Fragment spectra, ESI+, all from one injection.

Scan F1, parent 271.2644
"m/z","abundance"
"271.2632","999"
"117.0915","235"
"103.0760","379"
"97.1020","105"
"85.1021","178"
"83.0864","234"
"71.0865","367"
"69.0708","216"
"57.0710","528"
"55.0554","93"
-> Ion C17H35O2+, likely [M+H]+ of C17H34O2; structure open. Class: Fatty Acyls. Observed at 29.7 min.
Structure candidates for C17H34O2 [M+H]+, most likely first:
  Methyl hexadecanoate, CCCCCCCCCCCCCCCC(=O)OC (38%)
  something else (62%)
Peak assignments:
  55.0554: C4H7+
  57.0710: C4H9+
  69.0708: C5H9+
  71.0865: C5H11+
  83.0864: C6H11+
  85.1021: C6H13+
  97.1020: C7H13+
  103.0760: C5H11O2+
  117.0915: C6H13O2+
  271.2632: C17H35O2+ (precursor)

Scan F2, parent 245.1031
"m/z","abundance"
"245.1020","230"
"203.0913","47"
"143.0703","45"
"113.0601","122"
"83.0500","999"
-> Ion formula C11H17O6+; adduct and structure open. Observed at 30.1 min.
Peak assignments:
  83.0500: C5H7O+
  113.0601: C6H9O2+
  143.0703: C7H11O3+
  245.1020: C11H17O6+ (precursor)

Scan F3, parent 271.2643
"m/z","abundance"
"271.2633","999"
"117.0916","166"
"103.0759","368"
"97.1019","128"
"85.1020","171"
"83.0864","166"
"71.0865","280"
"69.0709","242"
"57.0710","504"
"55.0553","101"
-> Ion C17H35O2+, likely [M+H]+ of C17H34O2; structure open. Class: Fatty Acyls. Observed at 30.2 min.
Structure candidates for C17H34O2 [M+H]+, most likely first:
  Methyl hexadecanoate, CCCCCCCCCCCCCCCC(=O)OC (38%)
  something else (62%)
Peak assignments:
  55.0553: C4H7+
  57.0710: C4H9+
  69.0709: C5H9+
  71.0865: C5H11+
  83.0864: C6H11+
  85.1020: C6H13+
  97.1019: C7H13+
  103.0759: C5H11O2+
  117.0916: C6H13O2+
  271.2633: C17H35O2+ (precursor)

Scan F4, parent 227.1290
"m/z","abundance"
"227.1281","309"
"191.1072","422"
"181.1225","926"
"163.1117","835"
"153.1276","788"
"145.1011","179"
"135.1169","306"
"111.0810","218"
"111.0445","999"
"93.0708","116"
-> Ion formula C12H19O4+; adduct and structure open. May be an in-source fragment. Observed at 29.8 min.
Peak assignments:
  93.0708: C7H9+
  111.0445: C6H7O2+
  111.0810: C7H11O+
  135.1169: C10H15+ (loss of C2H4O4)
  145.1011: C11H13+ (loss of CH6O4)
  153.1276: C10H17O+ (loss of C2H2O3)
  163.1117: C11H15O+ (loss of CH2O2 + H2O)
  181.1225: C11H17O2+ (loss of CH2O2)
  191.1072: C12H15O2+ (loss of 2 H2O)
  227.1281: C12H19O4+ (precursor)

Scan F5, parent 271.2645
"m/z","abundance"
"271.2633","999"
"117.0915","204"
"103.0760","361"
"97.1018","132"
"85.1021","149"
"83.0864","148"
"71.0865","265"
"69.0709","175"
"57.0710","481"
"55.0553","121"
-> Ion C17H35O2+, likely [M+H]+ of C17H34O2; structure open. Class: Fatty Acyls. Observed at 29.7 min.
Structure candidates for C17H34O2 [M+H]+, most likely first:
  Methyl hexadecanoate, CCCCCCCCCCCCCCCC(=O)OC (38%)
  something else (62%)
Peak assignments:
  55.0553: C4H7+
  57.0710: C4H9+
  69.0709: C5H9+
  71.0865: C5H11+
  83.0864: C6H11+
  85.1021: C6H13+
  97.1018: C7H13+
  103.0760: C5H11O2+
  117.0915: C6H13O2+
  271.2633: C17H35O2+ (precursor)

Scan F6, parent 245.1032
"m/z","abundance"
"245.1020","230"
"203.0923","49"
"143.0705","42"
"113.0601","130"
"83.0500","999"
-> Ion formula C11H17O6+; adduct and structure open. Observed at 30.2 min.
Peak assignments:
  83.0500: C5H7O+
  113.0601: C6H9O2+
  143.0705: C7H11O3+
  203.0923: C9H15O5+ (loss of C2H2O)
  245.1020: C11H17O6+ (precursor)

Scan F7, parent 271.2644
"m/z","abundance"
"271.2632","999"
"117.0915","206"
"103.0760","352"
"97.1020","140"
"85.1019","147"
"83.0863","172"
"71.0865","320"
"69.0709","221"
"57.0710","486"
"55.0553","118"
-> Ion C17H35O2+, likely [M+H]+ of C17H34O2; structure open. Class: Fatty Acyls. Observed at 30.0 min.
Structure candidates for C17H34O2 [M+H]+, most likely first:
  Methyl hexadecanoate, CCCCCCCCCCCCCCCC(=O)OC (38%)
  something else (62%)
Peak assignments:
  55.0553: C4H7+
  57.0710: C4H9+
  69.0709: C5H9+
  71.0865: C5H11+
  83.0863: C6H11+
  85.1019: C6H13+
  97.1020: C7H13+
  103.0760: C5H11O2+
  117.0915: C6H13O2+
  271.2632: C17H35O2+ (precursor)

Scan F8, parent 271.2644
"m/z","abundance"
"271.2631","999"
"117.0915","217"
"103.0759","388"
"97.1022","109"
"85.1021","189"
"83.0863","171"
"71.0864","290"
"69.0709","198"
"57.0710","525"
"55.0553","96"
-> Ion C17H35O2+, likely [M+H]+ of C17H34O2; structure open. Class: Fatty Acyls. Observed at 29.9 min.
Structure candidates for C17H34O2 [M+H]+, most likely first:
  Methyl hexadecanoate, CCCCCCCCCCCCCCCC(=O)OC (38%)
  something else (62%)
Peak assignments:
  55.0553: C4H7+
  57.0710: C4H9+
  69.0709: C5H9+
  71.0864: C5H11+
  83.0863: C6H11+
  85.1021: C6H13+
  97.1022: C7H13+
  103.0759: C5H11O2+
  117.0915: C6H13O2+
  271.2631: C17H35O2+ (precursor)

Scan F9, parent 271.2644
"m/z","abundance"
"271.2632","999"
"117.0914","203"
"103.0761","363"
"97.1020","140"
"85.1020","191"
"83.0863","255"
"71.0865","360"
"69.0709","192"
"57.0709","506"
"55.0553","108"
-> Ion C17H35O2+, likely [M+H]+ of C17H34O2; structure open. Class: Fatty Acyls. Observed at 30.1 min.
Structure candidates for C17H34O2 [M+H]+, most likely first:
  Methyl hexadecanoate, CCCCCCCCCCCCCCCC(=O)OC (38%)
  something else (62%)
Peak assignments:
  55.0553: C4H7+
  57.0709: C4H9+
  69.0709: C5H9+
  71.0865: C5H11+
  83.0863: C6H11+
  85.1020: C6H13+
  97.1020: C7H13+
  103.0761: C5H11O2+
  117.0914: C6H13O2+
  271.2632: C17H35O2+ (precursor)

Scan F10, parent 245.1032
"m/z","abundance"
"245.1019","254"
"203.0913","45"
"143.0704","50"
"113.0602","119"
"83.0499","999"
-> Ion formula C11H17O6+; adduct and structure open. Observed at 30.2 min.
Peak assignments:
  83.0499: C5H7O+
  113.0602: C6H9O2+
  143.0704: C7H11O3+
  245.1019: C11H17O6+ (precursor)

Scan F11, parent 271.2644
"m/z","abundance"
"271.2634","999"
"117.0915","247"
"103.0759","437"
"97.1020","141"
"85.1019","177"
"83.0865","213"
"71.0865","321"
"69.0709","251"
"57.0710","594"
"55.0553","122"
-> Ion C17H35O2+, likely [M+H]+ of C17H34O2; structure open. Class: Fatty Acyls. Observed at 30.2 min.
Structure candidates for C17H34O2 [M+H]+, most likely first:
  Methyl hexadecanoate, CCCCCCCCCCCCCCCC(=O)OC (38%)
  something else (62%)
Peak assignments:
  55.0553: C4H7+
  57.0710: C4H9+
  69.0709: C5H9+
  71.0865: C5H11+
  83.0865: C6H11+
  85.1019: C6H13+
  97.1020: C7H13+
  103.0759: C5H11O2+
  117.0915: C6H13O2+
  271.2634: C17H35O2+ (precursor)

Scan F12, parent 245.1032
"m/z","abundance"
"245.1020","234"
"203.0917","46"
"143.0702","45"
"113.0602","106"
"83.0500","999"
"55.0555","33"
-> Ion formula C11H17O6+; adduct and structure open. Observed at 30.2 min.
Peak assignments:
  83.0500: C5H7O+
  113.0602: C6H9O2+
  143.0702: C7H11O3+
  203.0917: C9H15O5+ (loss of C2H2O)
  245.1020: C11H17O6+ (precursor)

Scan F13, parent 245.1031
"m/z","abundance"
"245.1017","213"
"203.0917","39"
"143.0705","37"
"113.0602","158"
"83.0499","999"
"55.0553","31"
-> Ion formula C11H17O6+; adduct and structure open. Observed at 30.0 min.
Peak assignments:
  83.0499: C5H7O+
  113.0602: C6H9O2+
  245.1017: C11H17O6+ (precursor)

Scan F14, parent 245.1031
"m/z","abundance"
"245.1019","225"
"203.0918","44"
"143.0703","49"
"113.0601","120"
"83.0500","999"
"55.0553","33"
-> Ion formula C11H17O6+; adduct and structure open. Observed at 30.2 min.
Peak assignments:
  83.0500: C5H7O+
  113.0601: C6H9O2+
  143.0703: C7H11O3+
  203.0918: C9H15O5+ (loss of C2H2O)
  245.1019: C11H17O6+ (precursor)

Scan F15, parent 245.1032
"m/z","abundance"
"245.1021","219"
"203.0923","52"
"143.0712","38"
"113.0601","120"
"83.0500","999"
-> Ion formula C11H17O6+; adduct and structure open. Observed at 30.0 min.
Peak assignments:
  83.0500: C5H7O+
  113.0601: C6H9O2+
  203.0923: C9H15O5+ (loss of C2H2O)
  245.1021: C11H17O6+ (precursor)

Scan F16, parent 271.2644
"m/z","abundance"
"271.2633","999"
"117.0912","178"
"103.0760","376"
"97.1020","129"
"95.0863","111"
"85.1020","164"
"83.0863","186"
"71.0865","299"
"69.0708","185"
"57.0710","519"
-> Ion C17H35O2+, likely [M+H]+ of C17H34O2; structure open. Class: Fatty Acyls. Observed at 30.2 min.
Structure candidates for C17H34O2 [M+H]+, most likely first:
  Methyl hexadecanoate, CCCCCCCCCCCCCCCC(=O)OC (38%)
  something else (62%)
Peak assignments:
  57.0710: C4H9+
  69.0708: C5H9+
  71.0865: C5H11+
  83.0863: C6H11+
  85.1020: C6H13+
  95.0863: C7H11+
  97.1020: C7H13+
  103.0760: C5H11O2+
  117.0912: C6H13O2+
  271.2633: C17H35O2+ (precursor)

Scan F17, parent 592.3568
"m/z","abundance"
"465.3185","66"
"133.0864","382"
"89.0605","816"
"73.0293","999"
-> Ion C25H54NO14+, likely [M+NH4]+ of C25H50O14; structure open. Class: Carboxylic acids and derivatives. Observed at 30.2 min.
Structure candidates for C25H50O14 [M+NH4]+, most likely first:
  O=COCCOCCOCCOCCOCCOCCOCCOCCOCCOCCOCCOCCO (in silico) (19%)
  COC(=O)COCCOCCOCCOCCOCCOCCOCCOCCOCCOCCOCCO (5%)
  O=C(O)CCOCCOCCOCCOCCOCCOCCOCCOCCOCCOCCOCCO (4%)
  something else (72%)
Peak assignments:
  73.0293: C3H5O2+
  89.0605: C4H9O2+
  133.0864: C6H13O3+

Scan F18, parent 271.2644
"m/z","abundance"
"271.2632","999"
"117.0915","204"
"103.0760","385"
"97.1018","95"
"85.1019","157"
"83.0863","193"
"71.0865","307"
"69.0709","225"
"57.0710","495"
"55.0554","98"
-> Ion C17H35O2+, likely [M+H]+ of C17H34O2; structure open. Class: Fatty Acyls. Observed at 29.9 min.
Structure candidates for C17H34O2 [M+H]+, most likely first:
  Methyl hexadecanoate, CCCCCCCCCCCCCCCC(=O)OC (38%)
  something else (62%)
Peak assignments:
  55.0554: C4H7+
  57.0710: C4H9+
  69.0709: C5H9+
  71.0865: C5H11+
  83.0863: C6H11+
  85.1019: C6H13+
  97.1018: C7H13+
  103.0760: C5H11O2+
  117.0915: C6H13O2+
  271.2632: C17H35O2+ (precursor)

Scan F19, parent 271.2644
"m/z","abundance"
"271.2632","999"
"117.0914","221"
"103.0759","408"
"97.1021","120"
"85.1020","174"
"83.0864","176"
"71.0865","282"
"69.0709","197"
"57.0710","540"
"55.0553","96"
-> Ion C17H35O2+, likely [M+H]+ of C17H34O2; structure open. Class: Fatty Acyls. Observed at 29.8 min.
Structure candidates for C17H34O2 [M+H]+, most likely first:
  Methyl hexadecanoate, CCCCCCCCCCCCCCCC(=O)OC (38%)
  something else (62%)
Peak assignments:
  55.0553: C4H7+
  57.0710: C4H9+
  69.0709: C5H9+
  71.0865: C5H11+
  83.0864: C6H11+
  85.1020: C6H13+
  97.1021: C7H13+
  103.0759: C5H11O2+
  117.0914: C6H13O2+
  271.2632: C17H35O2+ (precursor)

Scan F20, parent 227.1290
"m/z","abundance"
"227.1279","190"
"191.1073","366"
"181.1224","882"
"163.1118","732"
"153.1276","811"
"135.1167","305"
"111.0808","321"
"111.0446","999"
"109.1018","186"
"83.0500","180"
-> Ion formula C12H19O4+; adduct and structure open. May be an in-source fragment. Observed at 29.8 min.
Peak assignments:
  83.0500: C5H7O+
  109.1018: C8H13+
  111.0446: C6H7O2+
  111.0808: C7H11O+
  135.1167: C10H15+ (loss of C2H4O4)
  153.1276: C10H17O+ (loss of C2H2O3)
  163.1118: C11H15O+ (loss of CH2O2 + H2O)
  181.1224: C11H17O2+ (loss of CH2O2)
  191.1073: C12H15O2+ (loss of 2 H2O)
  227.1279: C12H19O4+ (precursor)

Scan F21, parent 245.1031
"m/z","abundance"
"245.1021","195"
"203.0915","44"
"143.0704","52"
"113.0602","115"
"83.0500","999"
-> Ion formula C11H17O6+; adduct and structure open. Observed at 30.1 min.
Peak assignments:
  83.0500: C5H7O+
  113.0602: C6H9O2+
  143.0704: C7H11O3+
  245.1021: C11H17O6+ (precursor)

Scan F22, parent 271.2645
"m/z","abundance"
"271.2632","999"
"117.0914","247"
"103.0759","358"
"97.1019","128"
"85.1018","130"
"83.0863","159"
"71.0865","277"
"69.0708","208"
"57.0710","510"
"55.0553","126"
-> Ion C17H35O2+, likely [M+H]+ of C17H34O2; structure open. Class: Fatty Acyls. Observed at 29.8 min.
Structure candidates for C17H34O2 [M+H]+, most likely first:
  Methyl hexadecanoate, CCCCCCCCCCCCCCCC(=O)OC (38%)
  something else (62%)
Peak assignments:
  55.0553: C4H7+
  57.0710: C4H9+
  69.0708: C5H9+
  71.0865: C5H11+
  83.0863: C6H11+
  85.1018: C6H13+
  97.1019: C7H13+
  103.0759: C5H11O2+
  117.0914: C6H13O2+
  271.2632: C17H35O2+ (precursor)

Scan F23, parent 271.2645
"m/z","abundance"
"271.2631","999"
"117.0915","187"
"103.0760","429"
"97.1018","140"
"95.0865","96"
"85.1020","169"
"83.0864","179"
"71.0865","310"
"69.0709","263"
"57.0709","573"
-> Ion C17H35O2+, likely [M+H]+ of C17H34O2; structure open. Class: Fatty Acyls. Observed at 29.7 min.
Structure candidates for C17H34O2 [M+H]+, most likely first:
  Methyl hexadecanoate, CCCCCCCCCCCCCCCC(=O)OC (38%)
  something else (62%)
Peak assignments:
  57.0709: C4H9+
  69.0709: C5H9+
  71.0865: C5H11+
  83.0864: C6H11+
  85.1020: C6H13+
  95.0865: C7H11+
  97.1018: C7H13+
  103.0760: C5H11O2+
  117.0915: C6H13O2+
  271.2631: C17H35O2+ (precursor)

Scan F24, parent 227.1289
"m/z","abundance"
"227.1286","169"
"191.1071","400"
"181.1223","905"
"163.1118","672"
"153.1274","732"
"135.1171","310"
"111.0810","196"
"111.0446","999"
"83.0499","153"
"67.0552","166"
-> Ion formula C12H19O4+; adduct and structure open. May be an in-source fragment. Observed at 29.8 min.
Peak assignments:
  67.0552: C5H7+
  83.0499: C5H7O+
  111.0446: C6H7O2+
  111.0810: C7H11O+
  135.1171: C10H15+ (loss of C2H4O4)
  153.1274: C10H17O+ (loss of C2H2O3)
  163.1118: C11H15O+ (loss of CH2O2 + H2O)
  191.1071: C12H15O2+ (loss of 2 H2O)
  227.1286: C12H19O4+ (precursor)

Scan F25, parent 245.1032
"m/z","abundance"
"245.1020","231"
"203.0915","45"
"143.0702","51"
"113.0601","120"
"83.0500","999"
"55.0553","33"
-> Ion formula C11H17O6+; adduct and structure open. Observed at 30.1 min.
Peak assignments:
  83.0500: C5H7O+
  113.0601: C6H9O2+
  143.0702: C7H11O3+
  245.1020: C11H17O6+ (precursor)

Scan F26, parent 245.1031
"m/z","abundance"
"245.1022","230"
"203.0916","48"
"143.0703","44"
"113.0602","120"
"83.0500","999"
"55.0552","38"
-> Ion formula C11H17O6+; adduct and structure open. Observed at 30.1 min.
Peak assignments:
  83.0500: C5H7O+
  113.0602: C6H9O2+
  143.0703: C7H11O3+
  245.1022: C11H17O6+ (precursor)

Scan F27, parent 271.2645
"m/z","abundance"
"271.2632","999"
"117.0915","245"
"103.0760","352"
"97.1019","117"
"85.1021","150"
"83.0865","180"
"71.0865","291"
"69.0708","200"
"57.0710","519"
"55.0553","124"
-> Ion C17H35O2+, likely [M+H]+ of C17H34O2; structure open. Class: Fatty Acyls. Observed at 30.1 min.
Structure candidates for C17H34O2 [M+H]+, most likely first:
  Methyl hexadecanoate, CCCCCCCCCCCCCCCC(=O)OC (38%)
  something else (62%)
Peak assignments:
  55.0553: C4H7+
  57.0710: C4H9+
  69.0708: C5H9+
  71.0865: C5H11+
  83.0865: C6H11+
  85.1021: C6H13+
  97.1019: C7H13+
  103.0760: C5H11O2+
  117.0915: C6H13O2+
  271.2632: C17H35O2+ (precursor)

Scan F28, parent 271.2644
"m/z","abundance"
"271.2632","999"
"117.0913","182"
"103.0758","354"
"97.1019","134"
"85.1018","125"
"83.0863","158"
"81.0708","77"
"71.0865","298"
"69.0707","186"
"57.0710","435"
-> Ion C17H35O2+, likely [M+H]+ of C17H34O2; structure open. Class: Fatty Acyls. Observed at 30.1 min.
Structure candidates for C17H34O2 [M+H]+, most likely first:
  Methyl hexadecanoate, CCCCCCCCCCCCCCCC(=O)OC (38%)
  something else (62%)
Peak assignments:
  57.0710: C4H9+
  69.0707: C5H9+
  71.0865: C5H11+
  81.0708: C6H9+
  83.0863: C6H11+
  85.1018: C6H13+
  97.1019: C7H13+
  103.0758: C5H11O2+
  117.0913: C6H13O2+
  271.2632: C17H35O2+ (precursor)

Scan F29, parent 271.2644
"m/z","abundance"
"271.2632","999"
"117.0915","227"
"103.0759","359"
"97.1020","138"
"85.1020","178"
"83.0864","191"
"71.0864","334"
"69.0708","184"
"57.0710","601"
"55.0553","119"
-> Ion C17H35O2+, likely [M+H]+ of C17H34O2; structure open. Class: Fatty Acyls. Observed at 29.8 min.
Structure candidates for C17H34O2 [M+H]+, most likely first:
  Methyl hexadecanoate, CCCCCCCCCCCCCCCC(=O)OC (38%)
  something else (62%)
Peak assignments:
  55.0553: C4H7+
  57.0710: C4H9+
  69.0708: C5H9+
  71.0864: C5H11+
  83.0864: C6H11+
  85.1020: C6H13+
  97.1020: C7H13+
  103.0759: C5H11O2+
  117.0915: C6H13O2+
  271.2632: C17H35O2+ (precursor)

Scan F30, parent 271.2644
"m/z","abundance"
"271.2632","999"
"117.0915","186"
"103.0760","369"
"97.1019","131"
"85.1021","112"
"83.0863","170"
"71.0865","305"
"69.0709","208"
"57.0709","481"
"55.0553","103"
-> Ion C17H35O2+, likely [M+H]+ of C17H34O2; structure open. Class: Fatty Acyls. Observed at 29.9 min.
Structure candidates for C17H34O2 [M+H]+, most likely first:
  Methyl hexadecanoate, CCCCCCCCCCCCCCCC(=O)OC (38%)
  something else (62%)
Peak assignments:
  55.0553: C4H7+
  57.0709: C4H9+
  69.0709: C5H9+
  71.0865: C5H11+
  83.0863: C6H11+
  85.1021: C6H13+
  97.1019: C7H13+
  103.0760: C5H11O2+
  117.0915: C6H13O2+
  271.2632: C17H35O2+ (precursor)

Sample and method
Species: Streptomyces coelicolor
MS platform: Diones UltiMate 3000
Preparation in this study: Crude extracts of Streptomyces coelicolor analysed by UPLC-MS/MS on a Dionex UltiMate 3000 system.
Dataset: Streptomyces data August 2019
Repository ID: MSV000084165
